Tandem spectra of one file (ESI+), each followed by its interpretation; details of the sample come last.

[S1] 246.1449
69.0700 12 C5H9+
70.0290 3
84.0809 4
85.0396 3
86.0964 38 C5H12N+
87.0553 45 C3H7N2O+
98.0237 10 C4H4NO2+
110.0237 9 C5H4NO2+
115.0754 3
124.0393 8 C6H6NO2+
132.1019 20 C6H14NO2+
141.1022 64 C7H13N2O+
155.1178 10 C8H15N2O+
166.0863 100 C9H12NO2+
167.0894 3
169.0971 7 C8H13N2O2+
183.1127 12 C9H15N2O2+
187.1077 61 C8H15N2O3+
200.1392 18 C9H18N3O2+
212.0917 86
213.0944 3
229.1182 15 C10H17N2O4+
Result: The ion is C10H20N3O4+. Likely class: Carboxylic acids and derivatives. Eluted at 2.1 min.

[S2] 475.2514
74.0601 48 C3H8NO+
84.0444 7 C4H6NO+
86.0965 29 C5H12N+
101.0714 2
119.0816 63 C4H11N2O2+
133.0608 34 C4H9N2O3+
140.0711 1
169.0607 1
178.0500 2
186.0873 3
195.0764 27 C9H11N2O3+
202.1187 8 C8H16N3O3+
212.1026 7 C9H14N3O3+
213.0868 4 C9H13N2O4+
214.1550 2
229.1180 7 C10H17N2O4+
230.1135 100 C9H16N3O4+
231.1171 3
246.1449 17 C10H20N3O4+
298.1753 3
343.1963 3
356.1936 2
Result: Likely formula C19H34N6O8 ([M+H]+, ion C19H35N6O8+). Likely class: Polypeptides. Eluted at 2.1 min.
Chance of each structure for C19H34N6O8 [M+H]+: 0.13 CC(C)CC(NC(=O)C(CCC(N)=O)NC(=O)C(N)C(C)O)C(=O)NC(CC(N)=O)C(=O)O (in silico); 0.03 CCC(C)C(NC(=O)C(CCC(N)=O)NC(=O)C(N)C(C)O)C(=O)NC(CC(N)=O)C(=O)O (in silico); 0.84 other

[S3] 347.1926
60.0447 19 C2H6NO+
72.0809 12 C4H10N+
86.0965 100 C5H12N+
87.0554 9 C3H7N2O+
115.0867 29 C5H11N2O+
118.0862 27 C5H12NO2+
129.1023 7 C6H13N2O+
130.0500 8 C5H8NO3+
141.1022 7 C7H13N2O+
143.0816 31 C6H11N2O2+
145.0971 18 C6H13N2O2+
159.0767 9 C6H11N2O3+
159.1128 33 C7H15N2O2+
173.1286 17 C8H17N2O2+
183.1128 10 C9H15N2O2+
187.1076 27 C8H15N2O3+
205.1183 53 C8H17N2O4+
211.1078 8 C10H15N2O3+
216.0979 25 C8H14N3O4+
217.0819 34 C8H13N2O5+
228.1338 8 C10H18N3O3+
234.1086 12 C8H16N3O5+
Result: Likely formula C14H26N4O6 ([M+H]+, ion C14H27N4O6+). Eluted at 2.2 min.
Chance of each structure for C14H26N4O6 [M+H]+: 0.08 CC(N)C(=O)NC(C)C(=O)NC(CO)C(=O)NC(C(=O)O)C(C)C (in silico); 0.08 Ile-Asn-Thr, CCC(C)C(N)C(=O)NC(CC(N)=O)C(=O)NC(C(=O)O)C(C)O; 0.84 other

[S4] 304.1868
69.0700 3
70.0654 3
72.0808 5 C4H10N+
74.0601 2
84.0444 2
84.0807 2
86.0965 100 C5H12N+
87.0997 2
102.0550 2
116.0707 5 C5H10NO2+
117.0739 4
120.0657 14 C4H10NO3+
120.0803 3
129.1023 2
130.0501 5 C5H8NO3+
143.1179 3
157.1337 39 C8H17N2O+
173.0921 28 C7H13N2O3+
185.1285 14 C9H17N2O2+
191.1028 13 C7H15N2O4+
201.1236 1
286.1760 1
Result: Likely formula C13H25N3O5 ([M+H]+, ion C13H26N3O5+). Likely class: Polypeptides. Eluted at 2.2 min.

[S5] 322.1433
56.0499 4
70.0652 1
74.0601 18 C3H8NO+
84.0444 4 C4H6NO+
84.0807 1
86.0965 3
100.0756 1
101.0710 14 C4H9N2O+
104.0528 10 C4H10NS+
127.0866 4
129.0658 1
133.0318 8 C5H9O2S+
145.0972 100 C6H13N2O2+
146.1008 2
150.0584 34 C5H12NO2S+
173.0921 25 C7H13N2O3+
173.1279 3
174.1328 3
175.0901 2
221.0953 12 C8H17N2O3S+
Result: Likely formula C12H23N3O5S ([M+H]+, ion C12H24N3O5S+). Likely class: Polypeptides. Eluted at 2.2 min.
Chance of each structure for C12H23N3O5S [M+H]+: 0.49 Thr-Ala-Met, CSCCC(NC(=O)C(C)NC(=O)C(N)C(C)O)C(=O)O; 0.51 other

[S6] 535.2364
60.0447 2
69.0701 2
86.0964 100 C5H12N+
88.0394 2
106.0500 2
115.0503 2
143.1180 4
157.0608 4 C6H9N2O3+
171.1126 2
175.0714 12 C6H11N2O4+
193.0816 4
200.1393 4 C9H18N3O2+
203.0663 17 C7H11N2O5+
228.1342 9 C10H18N3O3+
229.1184 9 C10H17N2O4+
230.0767 2
254.0767 3
272.0872 8 C10H14N3O6+
286.1396 3
290.0979 6 C10H16N3O7+
317.1094 4
343.1620 3
Result: Likely formula C20H34N6O11 ([M+H]+, ion C20H35N6O11+). Likely class: Polypeptides. Eluted at 2.2 min.

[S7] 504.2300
70.0289 12 C3H4NO+
84.0445 16 C4H6NO+
86.0965 40 C5H12N+
87.0554 43 C3H7N2O+
88.0393 8 C3H6NO2+
102.0550 35 C4H8NO2+
129.0659 18 C5H9N2O2+
148.0605 29 C5H10NO4+
185.0556 23 C7H9N2O4+
197.1285 94 C10H17N2O2+
199.0711 9 C8H11N2O4+
203.0663 44 C7H11N2O5+
215.1390 100 C10H19N2O3+
225.1234 35 C11H17N2O3+
226.0824 16 C9H12N3O4+
227.0658 13 C9H11N2O5+
228.0503 57 C9H10NO6+
243.1337 11 C11H19N2O4+
244.0932 11 C9H14N3O5+
245.0768 80 C9H13N2O6+
262.1032 52 C9H16N3O6+
340.1496 12 C15H22N3O6+
Result: Likely formula C20H33N5O10 ([M+H]+, ion C20H34N5O10+). Likely class: Polypeptides. Eluted at 2.2 min.

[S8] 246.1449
69.0700 11 C5H9+
70.0288 3
84.0809 7 C5H10N+
86.0965 32 C5H12N+
87.0554 48 C3H7N2O+
98.0236 10 C4H4NO2+
110.0237 10 C5H4NO2+
124.0391 7 C6H6NO2+
132.1019 16 C6H14NO2+
141.1022 58 C7H13N2O+
155.1180 8 C8H15N2O+
166.0863 100 C9H12NO2+
167.0900 4
169.0974 9 C8H13N2O2+
183.1129 12 C9H15N2O2+
187.1077 56 C8H15N2O3+
200.1394 15 C9H18N3O2+
201.1235 2
211.1066 5
212.0917 74
213.0951 4
229.1184 15 C10H17N2O4+
Result: Likely formula C10H19N3O4 ([M+H]+, ion C10H20N3O4+). Likely class: Carboxylic acids and derivatives. Eluted at 2.2 min.
Chance of each structure for C10H19N3O4 [M+H]+: 0.18 Asparaginyl-Isoleucine, CCC(C)C(NC(=O)C(N)CC(N)=O)C(=O)O; 0.04 Asn-Leu, CC(C)CC(NC(=O)C(N)CC(N)=O)C(=O)O; 0.78 other

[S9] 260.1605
69.0700 1
83.0604 9 C4H7N2+
84.0445 9 C4H6NO+
84.0808 2
86.0964 100 C5H12N+
87.0998 1
90.0551 4
101.0710 4
129.0659 6 C5H9N2O2+
129.1021 2
130.0860 1
132.1020 14 C6H14NO2+
143.1180 5 C7H15N2O+
147.0764 10 C5H11N2O3+
147.1129 2
157.1337 4 C8H17N2O+
171.1129 7 C8H15N2O2+
196.1444 6 C10H18N3O+
197.1285 26 C10H17N2O2+
225.1239 1
242.1498 29 C11H20N3O3+
243.1333 6 C11H19N2O4+
Result: Likely formula C11H21N3O4 ([M+H]+, ion C11H22N3O4+). Likely class: Carboxylic acids and derivatives. Eluted at 2.3 min.
Chance of each structure for C11H21N3O4 [M+H]+: 0.13 Gln-Ile, CCC(C)C(NC(=O)C(N)CCC(N)=O)C(=O)O; 0.04 Gln-Leu, CC(C)CC(NC(=O)C(N)CCC(N)=O)C(=O)O; 0.83 other

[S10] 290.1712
60.0447 7 C2H6NO+
69.0700 1
72.0808 3
86.0964 55 C5H12N+
87.0553 6 C3H7N2O+
87.0998 2
90.0552 1
128.1068 2
143.1177 2
159.0758 1
173.1285 100 C8H17N2O2+
174.1323 3
177.0869 11 C6H13N2O4+
187.1441 3
201.1234 8 C9H17N2O3+
203.1390 3
Result: Likely formula C12H23N3O5 ([M+H]+, ion C12H24N3O5+). Likely class: Polypeptides. Eluted at 2.3 min.
Chance of each structure for C12H23N3O5 [M+H]+: 0.46 Ile-Ser-Ala, CCC(C)C(N)C(=O)NC(CO)C(=O)NC(C)C(=O)O; 0.09 Leu-Ser-Ala, CC(C)CC(N)C(=O)NC(CO)C(=O)NC(C)C(=O)O; 0.45 other

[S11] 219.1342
60.0447 100 C2H6NO+
86.0964 53 C5H12N+
87.0553 5 C3H7N2O+
90.0550 1 C3H8NO2+
128.1071 3 C7H14NO+
132.1019 92 C6H14NO2+
133.1053 2
155.1179 1 C8H15N2O+
173.1285 46 C8H17N2O2+
201.1230 6 C9H17N2O3+
219.1339 10 C9H19N2O4+ (precursor)
Result: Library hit: Serylleucine; C9H18N2O4; [M+H]+; CC(C)CC(NC(=O)C(N)CO)C(=O)O. A positional isomer or stereoisomer could give the same spectrum. Class: Organic acids and derivatives > Carboxylic acids and derivatives. Eluted at 2.3 min.

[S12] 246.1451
69.0700 10 C5H9+
86.0965 52 C5H12N+
87.0553 55 C3H7N2O+
88.0393 8 C3H6NO2+
98.0234 5 C4H4NO2+
104.0530 9
110.0238 11 C5H4NO2+
115.0505 4 C4H7N2O2+
116.0706 12 C5H10NO2+
132.1019 33 C6H14NO2+
141.1022 54 C7H13N2O+
155.1180 8 C8H15N2O+
166.0863 100 C9H12NO2+
167.0901 5
169.0975 8 C8H13N2O2+
183.1131 14 C9H15N2O2+
187.1077 61 C8H15N2O3+
200.1393 14 C9H18N3O2+
201.1234 10 C9H17N2O3+
211.1074 5 C10H15N2O3+
212.0917 75
229.1183 12 C10H17N2O4+
Result: Likely formula C10H19N3O4 ([M+H]+, ion C10H20N3O4+). Likely class: Carboxylic acids and derivatives. Eluted at 2.3 min.
Chance of each structure for C10H19N3O4 [M+H]+: 0.18 Asparaginyl-Isoleucine, CCC(C)C(NC(=O)C(N)CC(N)=O)C(=O)O; 0.04 Asn-Leu, CC(C)CC(NC(=O)C(N)CC(N)=O)C(=O)O; 0.78 other

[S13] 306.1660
60.0447 38 C2H6NO+
74.0601 2
84.0444 9 C4H6NO+
86.0964 50 C5H12N+
101.0708 3
102.0549 29 C4H8NO2+
129.0658 34 C5H9N2O2+
132.1019 46 C6H14NO2+
147.0764 100 C5H11N2O3+
148.0795 2
155.1181 3
157.0606 6 C6H9N2O3+
173.1285 14 C8H17N2O2+
175.0714 39 C6H11N2O4+
183.1128 10 C9H15N2O2+
201.1231 9 C9H17N2O3+
219.1339 39 C9H19N2O4+
220.1371 2
229.1185 8 C10H17N2O4+
258.1447 2
270.1449 2
288.1551 4 C12H22N3O5+
Result: Likely formula C12H23N3O6 ([M+H]+, ion C12H24N3O6+). Likely class: Polypeptides. Eluted at 2.4 min.
Chance of each structure for C12H23N3O6 [M+H]+: 0.49 Ser-Ser-Leu, CC(C)CC(NC(=O)C(CO)NC(=O)C(N)CO)C(=O)O; 0.10 Ser-Ser-Ile, CCC(C)C(NC(=O)C(CO)NC(=O)C(N)CO)C(=O)O; 0.41 other

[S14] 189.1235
86.0964 100 C5H12N+
87.0998 2
132.1019 94 C6H14NO2+
133.1051 3
143.1179 54 C7H15N2O+
171.1129 1
189.1234 4 C8H17N2O3+ (precursor)
Result: Likely formula C8H16N2O3 ([M+H]+, ion C8H17N2O3+). Likely class: Carboxylic acids and derivatives. Eluted at 2.4 min.
Chance of each structure for C8H16N2O3 [M+H]+: 0.16 Gly-Ile, CCC(C)C(NC(=O)CN)C(=O)O; 0.12 Gly-Leu, CC(C)CC(NC(=O)CN)C(=O)O; 0.72 other

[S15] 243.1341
84.0444 66 C4H6NO+
86.0964 100 C5H12N+
87.0995 1
113.0710 2
129.0659 8 C5H9N2O2+
132.1019 73 C6H14NO2+
141.0658 7 C6H9N2O2+
152.1070 1
197.1284 42 C10H17N2O2+
198.1314 1
243.1337 3 C11H19N2O4+ (precursor)
Result: The ion is C11H19N2O4+. Likely class: Carboxylic acids and derivatives. Eluted at 2.5 min.

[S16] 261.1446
84.0443 51 C4H6NO+
84.0805 1
86.0963 76 C5H12N+
102.0548 22 C4H8NO2+
113.0708 1
129.0658 9 C5H9N2O2+
132.1018 98 C6H14NO2+
141.0656 9 C6H9N2O2+
147.1122 2
197.1282 100 C10H17N2O2+
198.1314 3
225.1235 5 C11H17N2O3+
243.1337 30 C11H19N2O4+
243.1588 1
Result: The ion is C11H21N2O5+. Likely class: Carboxylic acids and derivatives. Eluted at 2.5 min.

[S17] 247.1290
69.0700 6 C5H9+
84.0808 31 C5H10N+
86.0964 100 C5H12N+
87.0552 4 C3H7N2O+
88.0393 64 C3H6NO2+
104.0527 7
110.0237 6 C5H4NO2+
115.0502 4 C4H7N2O2+
116.0707 10 C5H10NO2+
129.1019 6 C6H13N2O+
132.1018 99 C6H14NO2+
141.1021 36 C7H13N2O+
147.1125 5
155.1176 4 C8H15N2O+
156.1017 4 C8H14NO2+
166.0862 45 C9H12NO2+
183.1126 13 C9H15N2O2+
184.0966 7 C9H14NO3+
187.1076 22 C8H15N2O3+
201.1231 56 C9H17N2O3+
212.0915 23 C10H14NO4+
229.1549 4
Result: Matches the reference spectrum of aspartylleucine. Formula C10H18N2O5, ion [M+H]+, structure CC(C)CC(NC(=O)C(N)CC(=O)O)C(=O)O. Stereochemistry is not determined. (Organic acids and derivatives > Carboxylic acids and derivatives). Eluted at 2.5 min.

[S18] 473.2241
70.0652 100 C4H8N+
72.0809 4 C4H10N+
84.0808 4 C5H10N+
86.0964 24 C5H12N+
88.0394 2
120.0805 2
126.0550 3
129.1023 5 C6H13N2O+
148.0603 3
155.0816 3
183.1490 20 C10H19N2O+
185.0920 12 C8H13N2O3+
211.1437 8 C11H19N2O2+
213.0867 47 C9H13N2O4+
231.0980 3
245.0755 4
263.0870 20 C9H15N2O7+
326.1696 3
342.1277 4
360.1394 55 C14H22N3O8+
361.1445 4
473.2248 3 C20H33N4O9+ (precursor)
Result: Likely formula C20H32N4O9 ([M+H]+, ion C20H33N4O9+). Likely class: Polypeptides. Eluted at 2.5 min.
Chance of each structure for C20H32N4O9 [M+H]+: 0.09 CCC(C)C(N)C(=O)N1CCCC1C(=O)NC(CC(=O)O)C(=O)NC(CCC(=O)O)C(=O)O (in silico); 0.08 CC(C)CC(N)C(=O)N1CCCC1C(=O)NC(CC(=O)O)C(=O)NC(CCC(=O)O)C(=O)O (in silico); 0.83 other

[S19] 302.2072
69.0700 2
70.0653 3
72.0808 2
86.0963 100 C5H12N+
87.0995 2
189.1232 14 C8H17N2O3+
199.1803 24 C11H23N2O+
200.1835 1
227.1752 2
Result: Likely formula C14H27N3O4 ([M+H]+, ion C14H28N3O4+). Eluted at 2.7 min.

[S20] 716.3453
70.0652 68 C4H8N+
72.0808 8 C4H10N+
86.0964 18 C5H12N+
163.0714 7 C5H11N2O4+
183.1489 24 C10H19N2O+
185.0921 7 C8H13N2O3+
211.1438 15 C11H19N2O2+
213.0867 61 C9H13N2O4+
229.1179 6 C10H17N2O4+
245.0764 18 C9H13N2O6+
308.1596 6 C15H22N3O4+
314.1329 7
326.1702 26 C15H24N3O5+
342.1290 100 C14H20N3O7+
343.1333 6
344.1446 12 C14H22N3O7+
395.1923 7
413.2029 19
427.2183 20
441.1973 41
455.2128 51
526.2868 22
Result: Likely formula C30H49N7O13 ([M+H]+, ion C30H50N7O13+). Likely class: Polypeptides. Eluted at 2.7 min.

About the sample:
Organism listed for the study: Mammalia
Mass spectrometer: Q Exactive
Material: in vitro digested food
Method: LC-MS/MS, Q Exactive, DDA
Extract: 50% methanol
Title: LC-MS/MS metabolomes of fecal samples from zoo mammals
Keywords: Feces
MassIVE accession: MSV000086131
